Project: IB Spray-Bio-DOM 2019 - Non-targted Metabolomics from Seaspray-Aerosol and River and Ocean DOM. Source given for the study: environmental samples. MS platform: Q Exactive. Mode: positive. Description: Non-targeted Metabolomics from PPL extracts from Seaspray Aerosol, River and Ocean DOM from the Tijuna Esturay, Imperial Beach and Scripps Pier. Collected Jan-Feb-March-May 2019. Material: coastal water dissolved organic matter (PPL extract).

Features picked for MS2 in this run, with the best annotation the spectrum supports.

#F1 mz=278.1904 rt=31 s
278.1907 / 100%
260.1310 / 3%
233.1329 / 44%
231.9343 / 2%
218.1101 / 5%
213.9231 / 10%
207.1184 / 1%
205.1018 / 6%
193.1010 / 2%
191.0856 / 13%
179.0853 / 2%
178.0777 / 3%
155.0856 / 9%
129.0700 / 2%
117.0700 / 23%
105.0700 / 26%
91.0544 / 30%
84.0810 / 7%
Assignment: The ion is C20H24N+. Class: Dibenzocycloheptenes. (p = 1.00).
Assigned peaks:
m/z 84.0810 C5H10N+
m/z 91.0544 C7H7+
m/z 105.0700 C8H9+
m/z 117.0700 C9H9+
m/z 155.0856 C12H11+
m/z 179.0853 C14H11+
m/z 191.0856 C15H11+
m/z 205.1018 C16H13+
m/z 218.1101 C17H14+•
m/z 233.1329 C18H17+
m/z 278.1907 C20H24N+ (precursor)

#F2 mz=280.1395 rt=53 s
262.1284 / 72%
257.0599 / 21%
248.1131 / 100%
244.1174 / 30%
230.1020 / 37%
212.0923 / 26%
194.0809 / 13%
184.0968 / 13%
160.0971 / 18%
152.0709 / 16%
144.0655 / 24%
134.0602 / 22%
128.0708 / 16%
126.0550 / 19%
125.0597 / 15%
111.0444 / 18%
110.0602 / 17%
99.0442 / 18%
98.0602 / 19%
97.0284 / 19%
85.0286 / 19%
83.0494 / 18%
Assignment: Ion C11H22NO7+, likely [M+H]+ of C11H21NO7; structure open. (p = 0.85).
Assigned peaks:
m/z 83.0494 C5H7O+
m/z 85.0286 C4H5O2+
m/z 97.0284 C5H5O2+
m/z 98.0602 C5H8NO+
m/z 99.0442 C5H7O2+
m/z 110.0602 C6H8NO+
m/z 111.0444 C6H7O2+
m/z 125.0597 C7H9O2+
m/z 126.0550 C6H8NO2+
m/z 128.0708 C6H10NO2+
m/z 134.0602 C8H8NO+
m/z 144.0655 C6H10NO3+
m/z 152.0709 C8H10NO2+
m/z 160.0971 C7H14NO3+
m/z 184.0968 C9H14NO3+
m/z 194.0809 C10H12NO3+
m/z 212.0923 C10H14NO4+
m/z 230.1020 C10H16NO5+
m/z 244.1174 C11H18NO5+
m/z 248.1131 C10H18NO6+
m/z 262.1284 C11H20NO6+

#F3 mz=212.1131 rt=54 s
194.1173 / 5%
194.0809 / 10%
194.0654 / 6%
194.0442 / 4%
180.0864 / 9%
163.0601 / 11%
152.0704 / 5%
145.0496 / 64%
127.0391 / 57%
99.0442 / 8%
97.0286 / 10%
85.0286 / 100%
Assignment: Ion C7H18NO6+, likely [M+NH4]+ of C7H14O6; structure open. (p = 0.95).
Assigned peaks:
m/z 85.0286 C4H5O2+
m/z 97.0286 C5H5O2+
m/z 99.0442 C5H7O2+
m/z 127.0391 C6H7O3+
m/z 145.0496 C6H9O4+
m/z 163.0601 C6H11O5+
m/z 180.0864 C6H14NO5+

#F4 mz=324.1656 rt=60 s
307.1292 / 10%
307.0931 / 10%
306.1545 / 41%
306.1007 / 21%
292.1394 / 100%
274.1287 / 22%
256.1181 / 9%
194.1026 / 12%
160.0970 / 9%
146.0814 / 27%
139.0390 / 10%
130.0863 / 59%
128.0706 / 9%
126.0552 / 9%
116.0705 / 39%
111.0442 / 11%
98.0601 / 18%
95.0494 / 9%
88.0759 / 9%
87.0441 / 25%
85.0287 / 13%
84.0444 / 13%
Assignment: The ion is C13H26NO8+. Class: Organooxygen compounds. (p = 1.00).
Assigned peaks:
m/z 84.0444 C4H6NO+
m/z 85.0287 C4H5O2+
m/z 87.0441 C4H7O2+
m/z 88.0759 C4H10NO+
m/z 95.0494 C6H7O+
m/z 98.0601 C5H8NO+
m/z 111.0442 C6H7O2+
m/z 116.0705 C5H10NO2+
m/z 126.0552 C6H8NO2+
m/z 128.0706 C6H10NO2+
m/z 130.0863 C6H12NO2+
m/z 139.0390 C7H7O3+
m/z 146.0814 C6H12NO3+
m/z 160.0970 C7H14NO3+
m/z 194.1026 C7H16NO5+
m/z 256.1181 C12H18NO5+
m/z 274.1287 C12H20NO6+
m/z 292.1394 C12H22NO7+
m/z 306.1545 C13H24NO7+

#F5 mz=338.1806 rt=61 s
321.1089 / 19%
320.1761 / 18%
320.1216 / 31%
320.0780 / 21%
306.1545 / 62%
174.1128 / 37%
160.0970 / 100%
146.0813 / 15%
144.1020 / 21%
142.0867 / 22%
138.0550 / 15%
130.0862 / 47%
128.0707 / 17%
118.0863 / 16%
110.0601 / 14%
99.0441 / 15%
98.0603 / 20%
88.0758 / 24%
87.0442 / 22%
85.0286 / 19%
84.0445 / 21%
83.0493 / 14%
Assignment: Ion C14H28NO8+, likely [M+H]+ of C14H27NO8; structure open. Class: Organooxygen compounds. (p = 0.96).
Assigned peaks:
m/z 83.0493 C5H7O+
m/z 84.0445 C4H6NO+
m/z 85.0286 C4H5O2+
m/z 87.0442 C4H7O2+
m/z 88.0758 C4H10NO+
m/z 98.0603 C5H8NO+
m/z 99.0441 C5H7O2+
m/z 110.0601 C6H8NO+
m/z 118.0863 C5H12NO2+
m/z 128.0707 C6H10NO2+
m/z 130.0862 C6H12NO2+
m/z 138.0550 C7H8NO2+
m/z 142.0867 C7H12NO2+
m/z 144.1020 C7H14NO2+
m/z 146.0813 C6H12NO3+
m/z 160.0970 C7H14NO3+
m/z 174.1128 C8H16NO3+
m/z 306.1545 C13H24NO7+

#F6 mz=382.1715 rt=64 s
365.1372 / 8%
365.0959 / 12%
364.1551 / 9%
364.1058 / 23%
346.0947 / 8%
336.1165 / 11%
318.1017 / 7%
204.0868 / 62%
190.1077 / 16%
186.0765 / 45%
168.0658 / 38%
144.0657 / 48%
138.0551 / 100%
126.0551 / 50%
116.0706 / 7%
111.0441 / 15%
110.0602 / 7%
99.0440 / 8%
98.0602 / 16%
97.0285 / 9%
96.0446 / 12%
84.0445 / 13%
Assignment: Ion C15H28NO10+, likely [M+H]+ of C15H27NO10; structure open. Class: Organooxygen compounds. (p = 0.96).
Assigned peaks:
m/z 84.0445 C4H6NO+
m/z 96.0446 C5H6NO+
m/z 97.0285 C5H5O2+
m/z 98.0602 C5H8NO+
m/z 99.0440 C5H7O2+
m/z 110.0602 C6H8NO+
m/z 111.0441 C6H7O2+
m/z 116.0706 C5H10NO2+
m/z 126.0551 C6H8NO2+
m/z 138.0551 C7H8NO2+
m/z 144.0657 C6H10NO3+
m/z 168.0658 C8H10NO3+
m/z 186.0765 C8H12NO4+
m/z 190.1077 C8H16NO4+
m/z 204.0868 C8H14NO5+

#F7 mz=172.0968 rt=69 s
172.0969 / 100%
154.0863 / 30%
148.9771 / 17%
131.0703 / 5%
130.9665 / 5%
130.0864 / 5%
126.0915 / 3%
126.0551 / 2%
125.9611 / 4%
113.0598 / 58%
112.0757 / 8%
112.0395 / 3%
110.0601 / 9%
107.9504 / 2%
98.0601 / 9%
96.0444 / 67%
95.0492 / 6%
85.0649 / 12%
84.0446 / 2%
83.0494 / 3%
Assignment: The ion is C8H14NO3+. (p = 0.99).
Assigned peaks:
m/z 83.0494 C5H7O+
m/z 85.0649 C5H9O+
m/z 95.0492 C6H7O+
m/z 96.0444 C5H6NO+
m/z 98.0601 C5H8NO+
m/z 110.0601 C6H8NO+
m/z 112.0395 C5H6NO2+
m/z 112.0757 C6H10NO+
m/z 113.0598 C6H9O2+
m/z 130.0864 C6H12NO2+
m/z 131.0703 C6H11O3+
m/z 154.0863 C8H12NO2+
m/z 172.0969 C8H14NO3+ (precursor)

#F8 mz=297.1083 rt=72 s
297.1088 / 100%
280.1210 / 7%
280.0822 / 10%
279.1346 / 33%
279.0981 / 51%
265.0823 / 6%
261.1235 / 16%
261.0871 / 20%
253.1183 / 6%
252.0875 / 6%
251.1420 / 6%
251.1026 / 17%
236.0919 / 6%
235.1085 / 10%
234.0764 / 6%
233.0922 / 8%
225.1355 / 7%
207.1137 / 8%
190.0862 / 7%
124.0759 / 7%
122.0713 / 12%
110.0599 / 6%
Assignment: The ion is C13H17N2O6+. (p = 1.00).
Assigned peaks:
m/z 110.0599 C6H8NO+
m/z 124.0759 C7H10NO+
m/z 190.0862 C11H12NO2+
m/z 207.1137 C11H15N2O2+
m/z 233.0922 C12H13N2O3+
m/z 234.0764 C12H12NO4+
m/z 235.1085 C12H15N2O3+
m/z 236.0919 C12H14NO4+
m/z 251.1026 C12H15N2O4+
m/z 252.0875 C12H14NO5+
m/z 253.1183 C12H17N2O4+
m/z 261.0871 C13H13N2O4+
m/z 265.0823 C12H13N2O5+
m/z 279.0981 C13H15N2O5+
m/z 280.0822 C13H14NO6+
m/z 297.1088 C13H17N2O6+ (precursor)

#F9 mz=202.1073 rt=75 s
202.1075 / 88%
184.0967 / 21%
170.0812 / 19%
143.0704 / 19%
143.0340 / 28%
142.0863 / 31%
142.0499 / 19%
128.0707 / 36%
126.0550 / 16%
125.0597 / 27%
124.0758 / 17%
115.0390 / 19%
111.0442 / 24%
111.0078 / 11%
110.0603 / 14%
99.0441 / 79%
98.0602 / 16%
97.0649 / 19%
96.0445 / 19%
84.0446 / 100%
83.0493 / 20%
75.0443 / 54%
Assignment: The ion is C9H16NO4+. (p = 1.00).
Assigned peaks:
m/z 75.0443 C3H7O2+
m/z 83.0493 C5H7O+
m/z 84.0446 C4H6NO+
m/z 96.0445 C5H6NO+
m/z 97.0649 C6H9O+
m/z 98.0602 C5H8NO+
m/z 99.0441 C5H7O2+
m/z 110.0603 C6H8NO+
m/z 111.0078 C5H3O3+
m/z 111.0442 C6H7O2+
m/z 115.0390 C5H7O3+
m/z 124.0758 C7H10NO+
m/z 125.0597 C7H9O2+
m/z 126.0550 C6H8NO2+
m/z 128.0707 C6H10NO2+
m/z 142.0499 C6H8NO3+
m/z 142.0863 C7H12NO2+
m/z 143.0340 C6H7O4+
m/z 143.0704 C7H11O3+
m/z 170.0812 C8H12NO3+
m/z 184.0967 C9H14NO3+
m/z 202.1075 C9H16NO4+ (precursor)

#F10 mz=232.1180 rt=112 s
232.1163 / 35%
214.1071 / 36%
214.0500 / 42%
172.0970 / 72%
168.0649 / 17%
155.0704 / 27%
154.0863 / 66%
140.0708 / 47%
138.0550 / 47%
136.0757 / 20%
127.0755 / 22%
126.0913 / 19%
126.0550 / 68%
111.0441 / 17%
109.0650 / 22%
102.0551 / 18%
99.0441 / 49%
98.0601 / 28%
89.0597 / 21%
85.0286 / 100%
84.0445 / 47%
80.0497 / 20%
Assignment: The ion is C10H18NO5+. (p = 1.00).
Assigned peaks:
m/z 80.0497 C5H6N+
m/z 84.0445 C4H6NO+
m/z 85.0286 C4H5O2+
m/z 89.0597 C4H9O2+
m/z 98.0601 C5H8NO+
m/z 99.0441 C5H7O2+
m/z 102.0551 C4H8NO2+
m/z 109.0650 C7H9O+
m/z 111.0441 C6H7O2+
m/z 126.0550 C6H8NO2+
m/z 126.0913 C7H12NO+
m/z 127.0755 C7H11O2+
m/z 136.0757 C8H10NO+
m/z 138.0550 C7H8NO2+
m/z 140.0708 C7H10NO2+
m/z 154.0863 C8H12NO2+
m/z 155.0704 C8H11O3+
m/z 168.0649 C8H10NO3+
m/z 172.0970 C8H14NO3+
m/z 214.1071 C10H16NO4+
m/z 232.1163 C10H18NO5+ (precursor)

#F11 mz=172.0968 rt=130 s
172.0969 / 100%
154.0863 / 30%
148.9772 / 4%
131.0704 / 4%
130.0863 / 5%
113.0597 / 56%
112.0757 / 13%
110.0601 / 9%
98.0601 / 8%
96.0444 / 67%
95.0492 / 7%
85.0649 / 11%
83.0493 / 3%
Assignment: The ion is C8H14NO3+. (p = 0.99).
Assigned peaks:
m/z 85.0649 C5H9O+
m/z 95.0492 C6H7O+
m/z 96.0444 C5H6NO+
m/z 98.0601 C5H8NO+
m/z 110.0601 C6H8NO+
m/z 112.0757 C6H10NO+
m/z 113.0597 C6H9O2+
m/z 130.0863 C6H12NO2+
m/z 131.0704 C6H11O3+
m/z 154.0863 C8H12NO2+
m/z 172.0969 C8H14NO3+ (precursor)

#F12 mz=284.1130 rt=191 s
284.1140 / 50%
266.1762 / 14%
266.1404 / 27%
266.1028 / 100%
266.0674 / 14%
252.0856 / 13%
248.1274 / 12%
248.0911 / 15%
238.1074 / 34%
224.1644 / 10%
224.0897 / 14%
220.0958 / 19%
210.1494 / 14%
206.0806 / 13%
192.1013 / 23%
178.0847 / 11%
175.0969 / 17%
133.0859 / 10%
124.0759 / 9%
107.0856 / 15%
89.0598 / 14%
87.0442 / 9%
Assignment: Ion C13H18NO6+, likely [M+H]+ of C13H17NO6; structure open. (p = 0.97).
Assigned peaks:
m/z 87.0442 C4H7O2+
m/z 89.0598 C4H9O2+
m/z 107.0856 C8H11+
m/z 124.0759 C7H10NO+
m/z 133.0859 C6H13O3+
m/z 175.0969 C8H15O4+
m/z 192.1013 C11H14NO2+
m/z 206.0806 C11H12NO3+
m/z 238.1074 C12H16NO4+
m/z 248.0911 C13H14NO4+
m/z 266.1028 C13H16NO5+
m/z 284.1140 C13H18NO6+ (precursor)
